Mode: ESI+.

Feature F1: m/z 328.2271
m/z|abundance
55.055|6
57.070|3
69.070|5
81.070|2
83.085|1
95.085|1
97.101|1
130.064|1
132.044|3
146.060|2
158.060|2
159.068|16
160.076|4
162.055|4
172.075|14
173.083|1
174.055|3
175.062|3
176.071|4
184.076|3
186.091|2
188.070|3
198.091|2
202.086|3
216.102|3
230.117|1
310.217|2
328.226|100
Likely formula C21H29NO2 ([M+H]+, ion C21H30NO2+). (p = 0.81). Eluted at 439 s.
Possible structures for C21H29NO2 [M+H]+ (probability): CCCCCCCCCCC=Cc1cc(=O)c2ccccc2n1O (in silico) 0.06 | 1-hydroxy-3-methyl-2-[(E)-undec-2-enyl]quinolin-4-one, CCCCCCCCC=CCc1c(C)c(=O)c2ccccc2n1O 0.05 | something else 0.89
Peaks: 55.055 C4H7+ | 57.070 C4H9+ | 69.070 C5H9+ | 81.070 C6H9+ | 83.085 C6H11+ | 95.085 C7H11+ | 97.101 C7H13+ | 130.064 C9H8N+ | 132.044 C8H6NO+ | 146.060 C9H8NO+ | 158.060 C10H8NO+ | 159.068 C10H9NO+• | 160.076 C10H10NO+ | 162.055 C9H8NO2+ | 172.075 C11H10NO+ | 174.055 C10H8NO2+ | 175.062 C10H9NO2+• | 176.071 C10H10NO2+ | 184.076 C12H10NO+ | 186.091 C12H12NO+ | 188.070 C11H10NO2+ | 198.091 C13H12NO+ | 202.086 C12H12NO2+ | 216.102 C13H14NO2+ | 230.117 C14H16NO2+ | 310.217 C21H28NO+ | 328.226 C21H30NO2+ (precursor)

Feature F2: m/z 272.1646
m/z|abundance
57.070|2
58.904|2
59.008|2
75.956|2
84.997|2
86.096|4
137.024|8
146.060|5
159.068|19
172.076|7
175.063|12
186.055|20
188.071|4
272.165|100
Ion formula C17H22NO2+; adduct and structure open. (p = 1.00). Eluted at 412 s.
Possible structures for C17H21NO2 [M+H]+ (probability): 2-heptyl-4-oxo-1H-quinoline-3-carbaldehyde, CCCCCCCc1[nH]c2ccccc2c(=O)c1C=O 0.19 | CCCCCCC=Cc1cc(=O)c2ccccc2n1O (in silico) 0.12 | something else 0.69
Peaks: 57.070 C4H9+ | 86.096 C5H12N+ | 146.060 C9H8NO+ | 159.068 C10H9NO+• | 172.076 C11H10NO+ | 175.063 C10H9NO2+• | 186.055 C11H8NO2+ | 188.071 C11H10NO2+ | 272.165 C17H22NO2+ (precursor)

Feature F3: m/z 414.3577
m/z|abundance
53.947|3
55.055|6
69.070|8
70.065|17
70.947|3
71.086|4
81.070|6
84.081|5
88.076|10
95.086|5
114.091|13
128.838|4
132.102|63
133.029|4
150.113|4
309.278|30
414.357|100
Ion formula C24H48NO4+; adduct and structure open. Class: Fatty Acyls. (p = 1.00). Eluted at 446 s.
Peaks: 55.055 C4H7+ | 69.070 C5H9+ | 70.065 C4H8N+ | 71.086 C5H11+ | 81.070 C6H9+ | 84.081 C5H10N+ | 88.076 C4H10NO+ | 95.086 C7H11+ | 114.091 C6H12NO+ | 132.102 C6H14NO2+ | 150.113 C6H16NO3+ | 309.278 C20H37O2+ | 414.357 C24H48NO4+ (precursor)

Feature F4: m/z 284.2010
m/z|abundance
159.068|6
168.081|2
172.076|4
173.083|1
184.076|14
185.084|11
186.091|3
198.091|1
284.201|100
Level 4: C19H25NO | [M+H]+. Eluted at 414 s.
Peaks: 159.068 C10H9NO+• | 168.081 C12H10N+ | 172.076 C11H10NO+ | 184.076 C12H10NO+ | 185.084 C12H11NO+• | 186.091 C12H12NO+ | 198.091 C13H12NO+ | 284.201 C19H26NO+ (precursor)

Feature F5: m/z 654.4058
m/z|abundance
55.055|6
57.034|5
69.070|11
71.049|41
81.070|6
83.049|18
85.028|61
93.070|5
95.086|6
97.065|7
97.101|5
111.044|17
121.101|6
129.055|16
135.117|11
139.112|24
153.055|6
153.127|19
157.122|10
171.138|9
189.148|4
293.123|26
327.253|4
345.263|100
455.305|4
Likely formula C31H56O13 ([M+NH4]+, ion C31H60NO13+). Class: Fatty Acyls. (p = 0.99). Eluted at 440 s.
Peaks: 55.055 C4H7+ | 57.034 C3H5O+ | 69.070 C5H9+ | 71.049 C4H7O+ | 81.070 C6H9+ | 83.049 C5H7O+ | 85.028 C4H5O2+ | 93.070 C7H9+ | 95.086 C7H11+ | 97.065 C6H9O+ | 97.101 C7H13+ | 111.044 C6H7O2+ | 121.101 C9H13+ | 129.055 C6H9O3+ | 135.117 C10H15+ | 139.112 C9H15O+ | 153.055 C8H9O3+ | 153.127 C10H17O+ | 157.122 C9H17O2+ | 171.138 C10H19O2+ | 189.148 C10H21O3+ | 293.123 C12H21O8+ | 327.253 C19H35O4+ | 345.263 C19H37O5+

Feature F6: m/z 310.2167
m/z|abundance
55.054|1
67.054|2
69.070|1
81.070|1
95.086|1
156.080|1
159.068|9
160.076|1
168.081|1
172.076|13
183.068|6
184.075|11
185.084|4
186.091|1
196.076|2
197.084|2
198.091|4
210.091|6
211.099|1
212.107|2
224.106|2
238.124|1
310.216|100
Formula C21H27NO ([M+H]+), rings plus double bonds: 9. No structure assigned. Eluted at 429 s.
Peaks: 55.054 C4H7+ | 67.054 C5H7+ | 69.070 C5H9+ | 81.070 C6H9+ | 95.086 C7H11+ | 156.080 C11H10N+ | 159.068 C10H9NO+• | 160.076 C10H10NO+ | 168.081 C12H10N+ | 172.076 C11H10NO+ | 183.068 C12H9NO+• | 184.075 C12H10NO+ | 185.084 C12H11NO+• | 186.091 C12H12NO+ | 196.076 C13H10NO+ | 197.084 C13H11NO+• | 198.091 C13H12NO+ | 210.091 C14H12NO+ | 211.099 C14H13NO+• | 212.107 C14H14NO+ | 310.216 C21H28NO+ (precursor)

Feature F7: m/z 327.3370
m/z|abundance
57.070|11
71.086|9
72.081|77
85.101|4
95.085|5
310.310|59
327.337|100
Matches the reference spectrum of palmitoylputrescine. Formula C20H42N2O, ion [M+H]+, structure C(CCC)CCCCCCCCCCCC(=O)NCCCCN. Chain, branch and double-bond positions are not determined. Eluted at 427 s.
Peaks: 57.070 C4H9+ | 71.086 C5H11+ | 72.081 C4H10N+ | 85.101 C6H13+ | 95.085 C7H11+ | 310.310 C20H40NO+ | 327.337 C20H43N2O+ (precursor)

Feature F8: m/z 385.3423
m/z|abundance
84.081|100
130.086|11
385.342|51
Likely formula C22H44N2O3 ([M+H]+, ion C22H45N2O3+). (p = 0.99). Eluted at 436 s.
Possible structures for C22H44N2O3 [M+H]+ (probability): 2-amino-6-(hexadecanoylamino)hexanoic acid, CCCCCCCCCCCCCCCC(=O)NCCCCC(N)C(=O)O 0.18 | Lys-C16:0, CCCCCCCCCCCCCCCC(=O)NC(CCCCN)C(=O)O 0.12 | something else 0.70
Peaks: 84.081 C5H10N+ | 130.086 C6H12NO2+ | 385.342 C22H45N2O3+ (precursor)

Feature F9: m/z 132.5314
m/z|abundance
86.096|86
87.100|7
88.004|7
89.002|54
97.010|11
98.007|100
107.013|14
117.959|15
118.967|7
Unassigned. Eluted at 417 s.

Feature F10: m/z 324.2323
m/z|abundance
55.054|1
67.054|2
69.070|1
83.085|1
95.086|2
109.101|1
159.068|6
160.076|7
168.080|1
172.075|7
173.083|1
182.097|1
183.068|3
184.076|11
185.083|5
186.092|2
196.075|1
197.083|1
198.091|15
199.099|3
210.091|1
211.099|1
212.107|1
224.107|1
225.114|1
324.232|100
Precursor ion composition C22H30NO+; no structure assigned. Eluted at 444 s.
Peaks: 55.054 C4H7+ | 67.054 C5H7+ | 69.070 C5H9+ | 83.085 C6H11+ | 95.086 C7H11+ | 109.101 C8H13+ | 159.068 C10H9NO+• | 160.076 C10H10NO+ | 168.080 C12H10N+ | 172.075 C11H10NO+ | 182.097 C13H12N+ | 183.068 C12H9NO+• | 184.076 C12H10NO+ | 185.083 C12H11NO+• | 186.092 C12H12NO+ | 196.075 C13H10NO+ | 198.091 C13H12NO+ | 199.099 C13H13NO+• | 210.091 C14H12NO+ | 212.107 C14H14NO+ | 224.107 C15H14NO+ | 324.232 C22H30NO+ (precursor)

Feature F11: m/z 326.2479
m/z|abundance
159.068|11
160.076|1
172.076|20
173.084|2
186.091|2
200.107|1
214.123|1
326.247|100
Likely formula C22H31NO ([M+H]+, ion C22H32NO+). Class: Quinolines and derivatives. (p = 0.96). Eluted at 449 s.
Possible structures for C22H31NO [M+H]+ (probability): 2-[(E)-tridec-4-enyl]-1H-quinolin-4-one, CCCCCCCCC=CCCCc1cc(=O)c2ccccc2[nH]1 0.30 | something else 0.70
Peaks: 159.068 C10H9NO+• | 160.076 C10H10NO+ | 172.076 C11H10NO+ | 173.084 C11H11NO+• | 186.091 C12H12NO+ | 200.107 C13H14NO+ | 214.123 C14H16NO+ | 326.247 C22H32NO+ (precursor)

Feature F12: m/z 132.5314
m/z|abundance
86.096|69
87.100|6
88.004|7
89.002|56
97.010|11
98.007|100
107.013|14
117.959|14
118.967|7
Not annotated. Eluted at 437 s.

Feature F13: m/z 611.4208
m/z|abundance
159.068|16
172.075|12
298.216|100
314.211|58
Unknown. Eluted at 420 s.

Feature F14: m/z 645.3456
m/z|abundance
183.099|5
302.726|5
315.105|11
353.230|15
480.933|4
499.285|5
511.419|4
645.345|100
Likely formula C30H54O13 ([M+Na]+, ion C30H54NaO13+). (p = 0.94). Eluted at 424 s.
Possible structures for C30H54O13 [M+Na]+ (probability): CCCCCCCC(CC(=O)O)OC(=O)CC(CCCCC)OC1OC(C)C(O)C(O)C1OC1OC(C)C(O)C(O)C1O 0.25 | CCCCCCCC(CC(=O)OC(CCCCC)CC(=O)O)OC1OC(C)C(O)C(O)C1OC1OC(C)C(O)C(O)C1O 0.12 | something else 0.63
Peaks: 183.099 C8H16NaO3+ | 315.105 C12H20NaO8+ | 353.230 C18H34NaO5+ | 645.345 C30H54NaO13+ (precursor)

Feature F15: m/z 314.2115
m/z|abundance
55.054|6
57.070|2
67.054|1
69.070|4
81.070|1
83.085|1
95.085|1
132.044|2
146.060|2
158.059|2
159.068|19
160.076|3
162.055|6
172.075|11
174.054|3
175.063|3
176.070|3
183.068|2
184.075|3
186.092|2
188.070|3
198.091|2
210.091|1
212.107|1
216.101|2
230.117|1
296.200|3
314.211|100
Level 3: related to the [M+H]+ ion of a known compound, CCCCCC=CCc1c(C)c(O)c2ccccc2[n+]1[O-], with +C2H4 (+28.0313 Da). That gives C20H27NO2 ([M+H]+). The scaffold is a hypothesis. Eluted at 425 s.
Peaks: 132.044 C8H6NO+ | 146.060 C9H8NO+ | 158.059 C10H8NO+ | 159.068 C10H9NO+• | 160.076 C10H10NO+ | 162.055 C9H8NO2+ | 172.075 C11H10NO+ | 174.054 C10H8NO2+ | 175.063 C10H9NO2+• | 176.070 C10H10NO2+ | 184.075 C12H10NO+ | 186.092 C12H12NO+ | 188.070 C11H10NO2+ | 198.091 C13H12NO+ | 212.107 C14H14NO+ | 216.101 C13H14NO2+ | 230.117 C14H16NO2+ | 296.200 C20H26NO+ | 314.211 C20H28NO2+ (precursor)

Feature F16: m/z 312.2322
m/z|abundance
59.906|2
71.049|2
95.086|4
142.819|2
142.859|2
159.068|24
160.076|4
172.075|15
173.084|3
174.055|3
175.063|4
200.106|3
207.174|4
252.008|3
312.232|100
Likely formula C21H29NO ([M+H]+, ion C21H30NO+). Class: Quinolines and derivatives. (p = 0.91). Eluted at 435 s.
Possible structures for C21H29NO [M+H]+ (probability): 2-(3'-(2'-hexylcyclopropyl)propyl)-4-hydroxyquinoline, CCCCCCC1CC1CCCc1cc(=O)c2ccccc2[nH]1 0.12 | CCCCC=CCCCCCCc1cc(=O)c2ccccc2[nH]1 (in silico) 0.08 | something else 0.80
Peaks: 71.049 C4H7O+ | 95.086 C7H11+ | 159.068 C10H9NO+• | 160.076 C10H10NO+ | 172.075 C11H10NO+ | 173.084 C11H11NO+• | 207.174 C14H23O+ | 312.232 C21H30NO+ (precursor)

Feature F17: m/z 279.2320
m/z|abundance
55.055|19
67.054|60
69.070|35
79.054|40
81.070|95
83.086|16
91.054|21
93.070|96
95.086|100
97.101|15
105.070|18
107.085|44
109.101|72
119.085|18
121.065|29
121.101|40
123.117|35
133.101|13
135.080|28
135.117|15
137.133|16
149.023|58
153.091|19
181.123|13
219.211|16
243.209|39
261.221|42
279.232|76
Ion formula C18H31O2+; adduct and structure open. Class: Fatty Acyls. (p = 1.00). Eluted at 442 s.
Peaks: 55.055 C4H7+ | 67.054 C5H7+ | 69.070 C5H9+ | 79.054 C6H7+ | 81.070 C6H9+ | 83.086 C6H11+ | 91.054 C7H7+ | 93.070 C7H9+ | 95.086 C7H11+ | 97.101 C7H13+ | 105.070 C8H9+ | 107.085 C8H11+ | 109.101 C8H13+ | 119.085 C9H11+ | 121.065 C8H9O+ | 121.101 C9H13+ | 123.117 C9H15+ | 133.101 C10H13+ | 135.080 C9H11O+ | 135.117 C10H15+ | 137.133 C10H17+ | 153.091 C9H13O2+ | 181.123 C11H17O2+ | 219.211 C16H27+ | 261.221 C18H29O+ | 279.232 C18H31O2+ (precursor)

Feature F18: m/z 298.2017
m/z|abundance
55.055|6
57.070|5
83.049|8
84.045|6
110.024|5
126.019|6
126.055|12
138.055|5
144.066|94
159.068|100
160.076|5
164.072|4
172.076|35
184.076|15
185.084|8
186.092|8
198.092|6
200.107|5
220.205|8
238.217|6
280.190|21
Tentative composition C16H28NO4+. (p = 0.64). Eluted at 431 s.
Possible structures for C16H27NO4 [M+H]+ (probability): CCCCCCCCCC(O)=C1C(=O)NC(CCO)C1=O 0.21 | 3-oxo-C12 homoserine lactone, CCCCCCCCCC(=O)CC(=O)NC1CCOC1=O 0.07 | something else 0.72
Peaks: 55.055 C4H7+ | 57.070 C4H9+ | 83.049 C5H7O+ | 84.045 C4H6NO+ | 110.024 C5H4NO2+ | 126.019 C5H4NO3+ | 126.055 C6H8NO2+ | 138.055 C7H8NO2+ | 144.066 C6H10NO3+ | 159.068 C10H9NO+• | 160.076 C10H10NO+ | 200.107 C13H14NO+ | 220.205 C15H26N+ | 280.190 C16H26NO3+

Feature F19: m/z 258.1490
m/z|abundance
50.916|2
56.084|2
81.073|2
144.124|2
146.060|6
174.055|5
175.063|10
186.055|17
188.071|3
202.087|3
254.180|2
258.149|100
Likely formula C16H19NO2 ([M+H]+, ion C16H20NO2+). Class: Quinolines and derivatives. (p = 0.94). Eluted at 446 s.
Possible structures for C16H19NO2 [M+H]+ (probability): CCCCCC=Cc1[nH]c2ccccc2c(=O)c1O (in silico) 0.11 | 3-[(E)-hept-2-enyl]-1-hydroxyquinolin-4-one, CCCCC=CCc1cn(O)c2ccccc2c1=O 0.10 | something else 0.79
Peaks: 146.060 C9H8NO+ | 174.055 C10H8NO2+ | 175.063 C10H9NO2+• | 186.055 C11H8NO2+ | 188.071 C11H10NO2+ | 202.087 C12H12NO2+ | 258.149 C16H20NO2+ (precursor)

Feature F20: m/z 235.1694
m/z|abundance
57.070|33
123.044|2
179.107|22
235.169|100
Ion formula C15H23O2+; adduct and structure open. (p = 1.00). Eluted at 441 s.
Peaks: 57.070 C4H9+ | 123.044 C7H7O2+ | 179.107 C11H15O2+ | 235.169 C15H23O2+ (precursor)

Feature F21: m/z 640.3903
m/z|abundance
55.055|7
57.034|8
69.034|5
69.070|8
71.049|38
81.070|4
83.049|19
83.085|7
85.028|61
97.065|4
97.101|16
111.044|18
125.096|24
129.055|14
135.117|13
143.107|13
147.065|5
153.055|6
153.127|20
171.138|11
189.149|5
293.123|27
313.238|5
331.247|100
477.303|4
Likely formula C30H54O13 ([M+NH4]+, ion C30H58NO13+). (p = 1.00). Eluted at 423 s.
Possible structures for C30H54O13 [M+NH4]+ (probability): CCCCCCCC(CC(=O)OC(CCCCC)CC(=O)O)OC1OC(C)C(O)C(O)C1OC1OC(C)C(O)C(O)C1O 0.10 | CCCCCCCC(CC(=O)O)OC(=O)CC(CCCCC)OC1OC(C)C(O)C(O)C1OC1OC(C)C(O)C(O)C1O 0.06 | something else 0.84
Peaks: 55.055 C4H7+ | 57.034 C3H5O+ | 69.034 C4H5O+ | 69.070 C5H9+ | 71.049 C4H7O+ | 81.070 C6H9+ | 83.049 C5H7O+ | 83.085 C6H11+ | 85.028 C4H5O2+ | 97.065 C6H9O+ | 97.101 C7H13+ | 111.044 C6H7O2+ | 125.096 C8H13O+ | 129.055 C6H9O3+ | 135.117 C10H15+ | 143.107 C8H15O2+ | 147.065 C6H11O4+ | 153.055 C8H9O3+ | 153.127 C10H17O+ | 171.138 C10H19O2+ | 189.149 C10H21O3+ | 293.123 C12H21O8+ | 313.238 C18H33O4+ | 331.247 C18H35O5+

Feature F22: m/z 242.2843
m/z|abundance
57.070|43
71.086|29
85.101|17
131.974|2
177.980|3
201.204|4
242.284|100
Ion formula C16H36N+; adduct and structure open. Class: Organonitrogen compounds. (p = 1.00). Eluted at 432 s.
Peaks: 57.070 C4H9+ | 71.086 C5H11+ | 85.101 C6H13+ | 242.284 C16H36N+ (precursor)

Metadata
Source: Pseudomonas aeruginosa
Acquired on: Q Exactive
Study design: Eight clinical Pseudomonas aeruginosa isolates from cystic fibrosis patients were cultured in LB and extracted with three solvent methods to profile specialized metabolites such as quinolones, rhamnolipids, phenazines and pyochelins. Extraction solvent effects on metabolite diversity were compared.
Extract: methanol
Medium: Lysogeny Broth (LB)
Strain: isolate VVP3
Health: cystic fibrosis clinical isolate
Material: culture
Title: P aeruginosa specialized metabolome
MassIVE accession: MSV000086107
